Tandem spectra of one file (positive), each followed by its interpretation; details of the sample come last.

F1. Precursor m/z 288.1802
Peak: 58.0658 / 4 = C3H8N+
Peak: 59.0609 / 19
Peak: 72.0811 / 9 = C4H10N+
Peak: 74.0603 / 100 = C3H8NO+
Peak: 90.9768 / 15
Peak: 99.0441 / 12 = C5H7O2+
Peak: 100.0758 / 13 = C5H10NO+
Peak: 123.1171 / 11 = C9H15+
Peak: 145.0498 / 13 = C6H9O4+
Peak: 156.1385 / 14 = C9H18NO+
Peak: 189.0760 / 14 = C8H13O5+ (loss of C6H13N)
Peak: 237.9082 / 11
Peak: 242.9066 / 5
Peak: 288.1802 / 50 = precursor
C14H26NO5+; most likely C14H25NO5 as [M+H]+. No structure assigned. Estimated probability 0.93. RT 2.1 min.
Structure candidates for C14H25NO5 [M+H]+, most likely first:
COC(=O)CCC(=O)OC1CC(C)(C)N(O)C(C)(C)C1 16%
CC1(C)CC(OC(=O)CCCC(=O)O)CC(C)(C)N1O (in silico) 11%
CC(CC(=O)O)C(=O)OC1CC(C)(C)N(O)C(C)(C)C1 4%
none of these 69%

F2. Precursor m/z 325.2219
Peak: 57.0340 / 100 = C3H5O+
Peak: 59.0497 / 77 = C3H7O+
Peak: 73.0287 / 25 = C3H5O2+
Peak: 75.0444 / 74 = C3H7O2+
Peak: 91.0393 / 6 = C3H7O3+
Peak: 97.0648 / 12 = C6H9O+
Peak: 99.0805 / 15 = C6H11O+
Peak: 113.0600 / 22 = C6H9O2+
Peak: 115.0755 / 51 = C6H11O2+
Peak: 117.0911 / 13 = C6H13O2+
Peak: 133.0860 / 56 = C6H13O3+
Peak: 173.1172 / 22 = C9H17O3+
Peak: 191.1278 / 14 = C9H19O4+
Peak: 264.1685 / 13
C15H33O7+; most likely C15H32O7 as [M+H]+. No structure assigned. Estimated probability 0.95. RT 2.1 min.
Structure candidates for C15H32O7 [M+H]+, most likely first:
CC(O)COCC(COCC(C)OCC(C)O)OCC(C)O 12%
CC(O)COC(C)COCC(O)COC(C)COC(C)CO 5%
none of these 83%

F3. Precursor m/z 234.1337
Peak: 89.0599 / 6 = C4H9O2+
Peak: 101.0599 / 4
Peak: 111.0442 / 22 = C6H7O2+
Peak: 129.0547 / 7 = C6H9O3+
Peak: 155.0705 / 32 = C8H11O3+ (loss of C2H9NO2)
Peak: 173.0811 / 49 = C8H13O4+ (loss of C2H7NO)
Peak: 199.0967 / 7 = C10H15O4+ (loss of H2O + NH3)
Peak: 217.1075 / 100 = C10H17O5+ (loss of NH3)
Peak: 218.1108 / 5
Ion formula C10H20NO5+; adduct and structure open. Estimated probability 1.00. RT 2.1 min.

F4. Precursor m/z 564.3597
Peak: 87.0442 / 10 = C4H7O2+
Peak: 89.0598 / 100 = C4H9O2+ from *CCOCCO
Peak: 131.0704 / 4 = C6H11O3+
Peak: 133.0861 / 61 = C6H13O3+ from *CCOCCOCCO
Peak: 177.1123 / 18 = C8H17O4+ from *CCOCCOCCOCCO
Peak: 547.3325 / 4 = C24H51O13+ (loss of NH3)
[M+NH4]+ of dodecaethylene glycol (C24H50O13); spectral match. OCCOCCOCCOCCOCCOCCOCCOCCOCCOCCOCCOCCO Isomers are not excluded. RT 2.1 min.

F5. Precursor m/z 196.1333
Peak: 60.0449 / 6 = C2H6NO+
Peak: 89.0598 / 4
Peak: 109.0649 / 29 = C7H9O+ (loss of C4H9NO)
Peak: 109.1014 / 9 = C8H13+ (loss of C3H5NO2)
Peak: 113.9638 / 8
Peak: 131.9744 / 4
Peak: 136.1122 / 8 = C9H14N+ (loss of C2H4O2)
Peak: 137.0963 / 50 = C9H13O+ (loss of C2H5NO)
Peak: 154.1228 / 100 = C9H16NO+ (loss of C2H2O)
Peak: 155.1261 / 4
Peak: 196.1339 / 8 = precursor
Ion formula C11H18NO2+; adduct and structure open. Estimated probability 1.00. RT 2.1 min.

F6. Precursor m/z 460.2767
Peak: 73.0287 / 100 = C3H5O2+
Peak: 81.0701 / 7 = C6H9+
Peak: 87.0443 / 7 = C4H7O2+
Peak: 89.0598 / 97 = C4H9O2+
Peak: 102.0914 / 7
Peak: 117.0546 / 16 = C5H9O3+
Peak: 123.1168 / 20 = C9H15+
Peak: 133.0860 / 62 = C6H13O3+
Peak: 177.1125 / 21 = C8H17O4+
Peak: 205.1074 / 7 = C9H17O5+
Peak: 246.1336 / 45 = C11H20NO5+
Peak: 260.1488 / 17
Peak: 415.2547 / 12 = C18H39O10+ (loss of CH3NO)
Peak: 443.2489 / 6 = C19H39O11+ (loss of NH3)
Ion formula C19H42NO11+; adduct and structure open. Likely class: Carboxylic acids and derivatives. Estimated probability 0.96. RT 2.1 min.

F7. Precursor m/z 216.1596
Peak: 56.0500 / 10 = C3H6N+
Peak: 58.0293 / 10 = C2H4NO+
Peak: 72.0811 / 39 = C4H10N+
Peak: 74.0603 / 100 = C3H8NO+
Peak: 76.0396 / 32 = C2H6NO2+
Peak: 81.0702 / 17 = C6H9+
Peak: 100.0758 / 36 = C5H10NO+
Peak: 111.0442 / 8 = C6H7O2+
Peak: 123.1170 / 38 = C9H15+ (loss of C2H7NO3)
Peak: 151.9385 / 6
Peak: 155.0706 / 10
Peak: 157.0257 / 6
Peak: 173.0810 / 13
Peak: 216.1601 / 12 = precursor
C11H22NO3+; most likely C11H21NO3 as [M+H]+. No structure assigned. Estimated probability 0.97. RT 2.1 min.
Structure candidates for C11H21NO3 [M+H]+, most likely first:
(1-hydroxy-2,2,6,6-tetramethylpiperidin-4-yl) acetate, CC(=O)OC1CC(C)(C)N(O)C(C)(C)C1 (in silico) 9%
(1-hydroxy-2,2,5,6-tetramethylpiperidin-4-yl) acetate, CC(=O)OC1CC(C)(C)N(O)C(C)C1C 5%
(4-hydroxy-2,2,6,6-tetramethylpiperidin-1-yl) acetate, CC(=O)ON1C(C)(C)CC(O)CC1(C)C 4%
none of these 82%

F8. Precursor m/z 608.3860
Peak: 87.0442 / 12 = C4H7O2+
Peak: 89.0598 / 100 = C4H9O2+
Peak: 131.0704 / 5
Peak: 133.0860 / 62 = C6H13O3+
Peak: 177.1123 / 17 = C8H17O4+
Formula C26H54O14, ion [M+NH4]+. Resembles HO-PEG13-OH (OCCOCCOCCOCCOCCOCCOCCOCCOCCOCCOCCOCCOCCO) but not peak for peak; possibly an isomer. RT 2.2 min.

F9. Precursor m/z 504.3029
Peak: 73.0287 / 100 = C3H5O2+
Peak: 87.0442 / 6 = C4H7O2+
Peak: 89.0598 / 76 = C4H9O2+
Peak: 117.0548 / 4 = C5H9O3+
Peak: 133.0861 / 51 = C6H13O3+
Peak: 177.1124 / 12 = C8H17O4+
Peak: 205.1077 / 8 = C9H17O5+
Peak: 260.1497 / 4
Peak: 459.2772 / 5
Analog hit: undecaethylene glycol | OCCOCCOCCOCCOCCOCCOCCOCCOCCOCCOCCO | [M+NH4]+ | delta -16.0313 | -CH4. Likely C21H42O12, observed as [M+NH4]+. The formula is firmer than the structure. RT 2.2 min.

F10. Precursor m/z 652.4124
Peak: 87.0442 / 15 = C4H7O2+
Peak: 89.0598 / 100 = C4H9O2+
Peak: 131.0705 / 4 = C6H11O3+
Peak: 133.0861 / 60 = C6H13O3+
Peak: 177.1124 / 17 = C8H17O4+
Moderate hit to HO-PEG14-OH, OCCOCCOCCOCCOCCOCCOCCOCCOCCOCCOCCOCCOCCOCCO; C28H58O15 as [M+NH4]+. The formula is firmer than the structure. RT 2.2 min.

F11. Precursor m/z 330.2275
Peak: 64.9778 / 6
Peak: 69.0703 / 47 = C5H9+
Peak: 74.0968 / 27 = C4H12N+
Peak: 81.0704 / 7 = C6H9+
Peak: 83.1068 / 5
Peak: 88.0758 / 100 = C4H10NO+
Peak: 116.1073 / 20 = C6H14NO+
Peak: 123.1168 / 5 = C9H15+
Peak: 133.0644 / 5 = C9H9O+
Peak: 145.0497 / 10 = C6H9O4+
Peak: 206.1025 / 59 = C8H16NO5+
Peak: 237.1116 / 5
Peak: 330.2275 / 96 = precursor
Ion formula C17H32NO5+; adduct and structure open. Estimated probability 0.95. RT 2.2 min.

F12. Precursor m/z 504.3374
Peak: 59.0496 / 8 = C3H7O+
Peak: 81.0700 / 4
Peak: 87.0443 / 11 = C4H7O2+
Peak: 89.0598 / 100 = C4H9O2+
Peak: 102.0915 / 67
Peak: 103.0757 / 7 = C5H11O2+
Peak: 123.1168 / 9 = C9H15+
Peak: 131.0704 / 4
Peak: 133.0860 / 64 = C6H13O3+
Peak: 147.1019 / 7 = C7H15O3+
Peak: 177.1122 / 16 = C8H17O4+
Peak: 191.1279 / 4 = C9H19O4+
Ion formula C22H50NO11+; adduct and structure open. Likely class: Organooxygen compounds. Estimated probability 0.97. RT 2.2 min.

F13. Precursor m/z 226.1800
Peak: 81.0700 / 44 = C6H9+
Peak: 83.0496 / 18 = C5H7O+
Peak: 84.9600 / 20
Peak: 87.0441 / 30 = C4H7O2+
Peak: 95.0857 / 8 = C7H11+
Peak: 104.0707 / 27
Peak: 123.1169 / 100 = C9H15+
Peak: 124.1199 / 8
Peak: 143.9971 / 15
Peak: 154.1226 / 22 = C9H16NO+ (loss of C4H8O)
Peak: 161.9694 / 15
Peak: 162.0073 / 29
Peak: 163.0027 / 9
Peak: 226.1811 / 8 = precursor
Ion formula C13H24NO2+; adduct and structure open. Estimated probability 1.00. RT 2.2 min.

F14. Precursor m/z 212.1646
Peak: 67.0546 / 71 = C5H7+
Peak: 79.0544 / 28 = C6H7+
Peak: 81.0701 / 85 = C6H9+
Peak: 93.0700 / 88 = C7H9+
Peak: 95.0856 / 31 = C7H11+
Peak: 97.0650 / 25 = C6H9O+
Peak: 107.0856 / 24 = C8H11+
Peak: 117.0700 / 26 = C9H9+ (loss of C3H13NO2)
Peak: 133.1013 / 33 = C10H13+ (loss of C2H9NO2)
Peak: 135.1170 / 54 = C10H15+ (loss of C2H7NO2)
Peak: 149.1327 / 99 = C11H17+ (loss of CH5NO2)
Peak: 159.1170 / 100 = C12H15+ (loss of 2 H2O + NH3)
Peak: 177.1273 / 45 = C12H17O+ (loss of H2O + NH3)
Peak: 195.1379 / 23 = C12H19O2+ (loss of NH3)
Ion formula C12H22NO2+; adduct and structure open. Estimated probability 1.00. RT 2.3 min.

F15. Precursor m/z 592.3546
Peak: 59.0495 / 10 = C3H7O+
Peak: 73.0287 / 52 = C3H5O2+
Peak: 87.0442 / 36 = C4H7O2+
Peak: 89.0598 / 100 = C4H9O2+
Peak: 103.0756 / 7 = C5H11O2+
Peak: 117.0547 / 12 = C5H9O3+
Peak: 131.0705 / 7 = C6H11O3+
Peak: 133.0860 / 60 = C6H13O3+
Peak: 177.1121 / 16 = C8H17O4+
Peak: 447.3480 / 5
C25H54NO14+; most likely C25H50O14 as [M+NH4]+. No structure assigned. Likely class: Carboxylic acids and derivatives. Estimated probability 0.97. RT 2.3 min.
Structure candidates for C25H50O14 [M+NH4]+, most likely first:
O=COCCOCCOCCOCCOCCOCCOCCOCCOCCOCCOCCOCCO (in silico) 19%
COC(=O)COCCOCCOCCOCCOCCOCCOCCOCCOCCOCCOCCO 5%
O=C(O)CCOCCOCCOCCOCCOCCOCCOCCOCCOCCOCCOCCO 4%
none of these 72%

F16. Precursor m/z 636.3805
Peak: 59.0497 / 5 = C3H7O+
Peak: 73.0287 / 100 = C3H5O2+
Peak: 87.0442 / 14 = C4H7O2+
Peak: 89.0598 / 78 = C4H9O2+
Peak: 103.0392 / 4
Peak: 103.0756 / 5 = C5H11O2+
Peak: 117.0544 / 7 = C5H9O3+
Peak: 131.0703 / 3
Peak: 133.0861 / 45 = C6H13O3+
Peak: 175.0967 / 3
Peak: 177.1126 / 13 = C8H17O4+
Peak: 205.1064 / 8 = C9H17O5+
Peak: 447.3476 / 4
C27H58NO15+; most likely C27H54O15 as [M+NH4]+. No structure assigned. Likely class: Carboxylic acids and derivatives. Estimated probability 0.98. RT 2.3 min.
Structure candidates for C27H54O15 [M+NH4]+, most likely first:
O=C(O)CCOCCOCCOCCOCCOCCOCCOCCOCCOCCOCCOCCOCCO 16%
O=COCCOCCOCCOCCOCCOCCOCCOCCOCCOCCOCCOCCOCCO (in silico) 11%
COC(=O)COCCOCCOCCOCCOCCOCCOCCOCCOCCOCCOCCOCCO 7%
none of these 66%

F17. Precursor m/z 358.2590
Peak: 84.0810 / 5 = C5H10N+
Peak: 85.0650 / 7 = C5H9O+
Peak: 101.0234 / 16 = C4H5O3+
Peak: 102.0915 / 6 = C5H12NO+
Peak: 123.1170 / 5 = C9H15+
Peak: 144.0655 / 4 = C6H10NO3+
Peak: 145.0496 / 9 = C6H9O4+
Peak: 184.1703 / 5 = C11H22NO+
Peak: 201.1123 / 17 = C10H17O4+
Peak: 218.1390 / 20 = C10H20NO4+
Peak: 258.1700 / 90 = C13H24NO4+
Peak: 259.1736 / 9
Peak: 358.2593 / 100 = precursor
Ion formula C19H36NO5+; adduct and structure open. Estimated probability 0.99. RT 2.4 min.

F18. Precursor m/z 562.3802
Peak: 59.0496 / 10 = C3H7O+
Peak: 73.0288 / 4 = C3H5O2+
Peak: 87.0442 / 28 = C4H7O2+
Peak: 89.0599 / 100 = C4H9O2+
Peak: 103.0754 / 12 = C5H11O2+
Peak: 131.0702 / 4 = C6H11O3+
Peak: 133.0860 / 58 = C6H13O3+
Peak: 147.1022 / 3
Peak: 177.1123 / 12 = C8H17O4+
Peak: 345.1374 / 3
Peak: 447.3500 / 4
C25H56NO12+; most likely C25H52O12 as [M+NH4]+. No structure assigned. Likely class: Organooxygen compounds. Estimated probability 0.99. RT 2.5 min.
Structure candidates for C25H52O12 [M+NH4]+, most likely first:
CC(C)OCCOCCOCCOCCOCCOCCOCCOCCOCCOCCOCCO 6%
CCOCCOCCOCCOCCOCCOCCOCCOCCOCCOCCOCCOC 5%
CC(COCCOCCOCCOCCOCCO)OCC(C)OCC(C)OCCOCCOCCO (in silico) 4%
none of these 85%

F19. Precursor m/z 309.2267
Peak: 57.0340 / 10 = C3H5O+
Peak: 59.0496 / 100 = C3H7O+
Peak: 117.0911 / 22 = C6H13O2+
Peak: 175.1340 / 3
C15H33O6+; most likely C15H32O6 as [M+H]+. No structure assigned. Estimated probability 1.00. RT 2.5 min.
Structure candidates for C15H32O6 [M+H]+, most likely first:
PPG (5), CC(O)COC(C)COC(C)COC(C)COC(C)CO 28%
CC(O)COCC(C)OC(C)COCC(C)OC(C)CO 8%
CC(O)COC(C)COCC(C)OCC(C)OCC(C)O 4%
OCCCOCCCOCCCOCCCOCCCO 3%
none of these 57%

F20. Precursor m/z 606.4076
Peak: 59.0496 / 10 = C3H7O+
Peak: 87.0441 / 19 = C4H7O2+
Peak: 89.0598 / 100 = C4H9O2+
Peak: 103.0755 / 9 = C5H11O2+
Peak: 133.0861 / 63 = C6H13O3+
Peak: 147.1020 / 10 = C7H15O3+
Peak: 177.1120 / 16 = C8H17O4+
Peak: 191.1277 / 5 = C9H19O4+
C27H60NO13+; most likely C27H56O13 as [M+NH4]+. No structure assigned. Likely class: Organooxygen compounds. Estimated probability 0.99. RT 2.5 min.

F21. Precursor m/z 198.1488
Peak: 69.0702 / 4
Peak: 81.0701 / 23 = C6H9+
Peak: 83.0732 / 5
Peak: 100.0758 / 100 = C5H10NO+ (loss of C6H10O)
Peak: 124.0760 / 3
Peak: 125.0027 / 4
Peak: 135.1169 / 5 = C10H15+ (loss of CH5NO2)
Peak: 142.0864 / 6 = C7H12NO2+ (loss of C4H8)
Peak: 152.1434 / 3
Peak: 198.1490 / 66 = precursor
Ion formula C11H20NO2+; adduct and structure open. Estimated probability 0.95. RT 2.5 min.

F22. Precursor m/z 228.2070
Peak: 57.0704 / 3
Peak: 72.0811 / 100 = C4H10N+
Peak: 156.1386 / 57 = C9H18NO+ (loss of C3H8N2)
Peak: 183.1494 / 47 = C10H19N2O+ (loss of C2H7N)
Ion formula C12H26N3O+; adduct and structure open. Estimated probability 0.92. RT 2.5 min.

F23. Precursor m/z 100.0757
Peak: 55.0548 / 100 = C4H7+ (loss of CH3NO)
Peak: 56.9653 / 17
Peak: 57.0704 / 89 = C4H9+ (loss of HNCO)
Peak: 59.0609 / 80
Peak: 60.0449 / 7 = C2H6NO+ (loss of C3H4)
Peak: 72.0811 / 6 = C4H10N+ (loss of CO)
Peak: 79.0181 / 8
Peak: 83.0493 / 85 = C5H7O+ (loss of NH3)
Peak: 88.0043 / 5
Peak: 88.0232 / 4
Peak: 100.0758 / 95 = precursor
Ion formula C5H10NO+; adduct and structure open. Estimated probability 1.00. RT 2.5 min.

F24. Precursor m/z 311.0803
Peak: 92.0495 / 20 = C6H6N+
Peak: 108.0444 / 30 = C6H6NO+
Peak: 127.0503 / 2 = C5H7N2O2+
Peak: 154.0612 / 3 = C6H8N3O2+
Peak: 155.0690 / 5
Peak: 156.0115 / 60 = C6H6NO2S+
Peak: 156.0770 / 71 = C6H10N3O2+
Peak: 173.0585 / 3
Peak: 218.0233 / 12 = C6H8N3O4S+ (loss of C6H7N)
Peak: 230.0799 / 3
Peak: 245.1034 / 18 = C12H13N4O2+ (loss of H2O2S)
Peak: 311.0804 / 100 = precursor
[M+H]+, C12H14N4O4S, COc1cc(NS(=O)(=O)c2ccc(N)cc2)nc(OC)n1, Sulfadimethoxine [level 2] Ambiguous: Sulfadoxine (COc1ncnc(NS(=O)(=O)c2ccc(N)cc2)c1OC) fits too. Belongs to Benzenoids / Benzene and substituted derivatives. RT 2.6 min.

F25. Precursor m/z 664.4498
Peak: 59.0496 / 18 = C3H7O+
Peak: 73.0286 / 6 = C3H5O2+
Peak: 87.0442 / 14 = C4H7O2+
Peak: 89.0598 / 100 = C4H9O2+
Peak: 101.0599 / 3
Peak: 103.0756 / 11 = C5H11O2+
Peak: 131.0704 / 3
Peak: 133.0861 / 61 = C6H13O3+
Peak: 147.1019 / 12 = C7H15O3+
Peak: 177.1122 / 13 = C8H17O4+
Peak: 191.1275 / 3
C30H66NO14+; most likely C30H62O14 as [M+NH4]+. No structure assigned. Likely class: Organooxygen compounds. Estimated probability 0.97. RT 2.6 min.

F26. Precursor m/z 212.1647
Peak: 67.0547 / 19 = C5H7+
Peak: 69.0702 / 27 = C5H9+
Peak: 81.0701 / 38 = C6H9+
Peak: 83.0857 / 41 = C6H11+
Peak: 93.0699 / 34 = C7H9+
Peak: 95.0855 / 21 = C7H11+
Peak: 107.0856 / 24 = C8H11+
Peak: 111.0804 / 15 = C7H11O+
Peak: 121.1012 / 18 = C9H13+ (loss of C3H9NO2)
Peak: 149.1328 / 65 = C11H17+ (loss of CH5NO2)
Peak: 153.0916 / 15
Peak: 166.1592 / 72 = C11H20N+ (loss of CH2O2)
Peak: 167.1434 / 18 = C11H19O+ (loss of CH3NO)
Peak: 212.1647 / 100 = precursor
Level 3: related to the [M+H-H2O]+ ion of Dodecanedioic acid, O=C(O)CCCCCCCCCCC(=O)O, with +HN -O (-0.9840 Da). That gives C12H22NO2+. Treat the relationship as a lead only. RT 2.8 min.

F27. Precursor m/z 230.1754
Peak: 69.0703 / 6 = C5H9+
Peak: 81.0701 / 7 = C6H9+
Peak: 83.0856 / 8 = C6H11+
Peak: 93.0700 / 6 = C7H9+
Peak: 109.1013 / 18 = C8H13+
Peak: 121.1010 / 6 = C9H13+
Peak: 123.1168 / 6 = C9H15+
Peak: 127.1119 / 6 = C8H15O+
Peak: 149.1328 / 23 = C11H17+ (loss of CH7NO3)
Peak: 166.1592 / 29 = C11H20N+ (loss of CH2O2 + H2O)
Peak: 167.1436 / 10 = C11H19O+ (loss of CH5NO2)
Peak: 184.1695 / 8 = C11H22NO+ (loss of CH2O2)
Peak: 212.1647 / 100 = C12H22NO2+ (loss of H2O)
Peak: 213.1686 / 7
C12H24NO3+; most likely C12H23NO3 as [M+H]+. No structure assigned. Estimated probability 0.97. RT 2.8 min.
Structure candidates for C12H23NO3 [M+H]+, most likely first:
12-amino-12-oxododecanoic acid, NC(=O)CCCCCCCCCCC(=O)O (in silico) 21%
none of these 79%

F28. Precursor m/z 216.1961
Peak: 55.0548 / 25 = C4H7+
Peak: 69.0702 / 33 = C5H9+
Peak: 81.0701 / 38 = C6H9+
Peak: 83.0857 / 67 = C6H11+
Peak: 95.0856 / 24 = C7H11+
Peak: 97.0649 / 20 = C6H9O+
Peak: 97.1013 / 48 = C7H13+
Peak: 107.0856 / 35 = C8H11+
Peak: 111.0806 / 21 = C7H11O+
Peak: 121.1013 / 28 = C9H13+ (loss of C3H13NO2)
Peak: 125.0963 / 18
Peak: 163.1483 / 100 = C12H19+ (loss of 2 H2O + NH3)
Peak: 181.1588 / 45 = C12H21O+ (loss of H2O + NH3)
Peak: 198.1854 / 21 = C12H24NO+ (loss of H2O)
Ion formula C12H26NO2+; adduct and structure open. Likely class: Fatty Acyls. Estimated probability 1.00. RT 2.8 min.

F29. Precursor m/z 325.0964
Peak: 92.0496 / 16 = C6H6N+
Peak: 108.0444 / 35 = C6H6NO+
Peak: 142.0613 / 46 = C5H8N3O2+
Peak: 156.0115 / 100 = C6H6NO2S+
Peak: 157.0139 / 3
Peak: 170.0926 / 32 = C7H12N3O2+
Peak: 231.0881 / 8
Peak: 259.1195 / 3
Peak: 297.0643 / 19
Peak: 325.0964 / 95 = precursor
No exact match. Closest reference: sulfacytine, CCn1ccc(NS(=O)(=O)c2ccc(N)cc2)nc1=O ([M+H]+ 295.0859), shifted by +30.0106 (+CH2O). Ion C13H17N4O4S+, neutral C13H16N4O4S. The scaffold is a hypothesis. RT 2.9 min.

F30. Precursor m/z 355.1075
Peak: 73.0287 / 3
Peak: 87.0443 / 5 = C4H7O2+
Peak: 168.0769 / 3
Peak: 243.0869 / 16 = C12H11N4O2+
Peak: 244.0959 / 17 = C12H12N4O2+•
Peak: 257.1034 / 17 = C13H13N4O2+ (loss of CH6O3S)
Peak: 259.1189 / 93 = C13H15N4O2+ (loss of CH4O3S)
Peak: 305.0698 / 100 = C13H13N4O3S+ (loss of CH6O2)
Peak: 306.0734 / 7
Peak: 323.0807 / 11 = C13H15N4O4S+ (loss of CH4O)
C14H19N4O5S+; most likely C14H18N4O5S as [M+H]+. No structure assigned. Estimated probability 0.96. RT 2.9 min.

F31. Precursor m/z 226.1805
Peak: 67.0546 / 12 = C5H7+
Peak: 69.0702 / 14 = C5H9+
Peak: 81.0701 / 32 = C6H9+
Peak: 83.0857 / 32 = C6H11+
Peak: 93.0700 / 12 = C7H9+
Peak: 95.0856 / 28 = C7H11+
Peak: 97.1013 / 21 = C7H13+
Peak: 107.0856 / 23 = C8H11+
Peak: 121.1013 / 19 = C9H13+
Peak: 163.1483 / 37 = C12H19+ (loss of CH5NO2)
Peak: 180.1749 / 77 = C12H22N+ (loss of CH2O2)
Peak: 181.1588 / 13 = C12H21O+ (loss of CH3NO)
Peak: 198.1855 / 11
Peak: 226.1805 / 100 = precursor
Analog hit: FA 13:1;O2 | [M+H-H2O]+ | delta -0.9840 | +HN -O. That gives C13H24NO2+. Reads as O replaced by NH (such as acid to amide). Treat the relationship as a lead only. RT 3.0 min.

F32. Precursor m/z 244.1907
Peak: 81.0701 / 11 = C6H9+
Peak: 83.0857 / 9 = C6H11+
Peak: 95.0856 / 8 = C7H11+
Peak: 97.1013 / 6 = C7H13+
Peak: 107.0856 / 6 = C8H11+
Peak: 121.1012 / 6 = C9H13+
Peak: 163.1483 / 17 = C12H19+ (loss of CH7NO3)
Peak: 173.1327 / 5 = C13H17+ (loss of H9NO3)
Peak: 180.1748 / 29 = C12H22N+ (loss of CH2O2 + H2O)
Peak: 181.1588 / 6 = C12H21O+ (loss of CH5NO2)
Peak: 198.1855 / 6 = C12H24NO+ (loss of CH2O2)
Peak: 208.1697 / 6 = C13H22NO+ (loss of 2 H2O)
Peak: 226.1805 / 100 = C13H24NO2+ (loss of H2O)
Peak: 227.1839 / 7
C13H26NO3+; most likely C13H25NO3 as [M+H]+. No structure assigned. Likely class: Fatty Acyls. Estimated probability 0.99. RT 3.0 min.
Structure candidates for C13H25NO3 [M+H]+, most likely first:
13-amino-13-oxotridecanoic acid, NC(=O)CCCCCCCCCCCC(=O)O (in silico) 21%
none of these 79%

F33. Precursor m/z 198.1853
Peak: 67.0547 / 25 = C5H7+
Peak: 69.0702 / 45 = C5H9+
Peak: 74.0967 / 34
Peak: 74.9312 / 41
Peak: 81.0701 / 62 = C6H9+
Peak: 83.0856 / 43 = C6H11+
Peak: 95.0856 / 100 = C7H11+
Peak: 106.9920 / 28
Peak: 125.0027 / 60
Peak: 133.9680 / 28
Peak: 158.0031 / 30
Peak: 161.1328 / 28
Peak: 163.1484 / 27 = C12H19+ (loss of H2O + NH3)
Peak: 198.1856 / 38 = precursor
Ion formula C12H24NO+; adduct and structure open. Estimated probability 1.00. RT 3.0 min.

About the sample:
Source given for the study: environmental samples
MS platform: Q Exactive
Preparation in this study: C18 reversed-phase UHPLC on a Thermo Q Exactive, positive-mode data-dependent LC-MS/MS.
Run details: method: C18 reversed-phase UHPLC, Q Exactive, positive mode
Data set: EMP 500 Metabolomics
MassIVE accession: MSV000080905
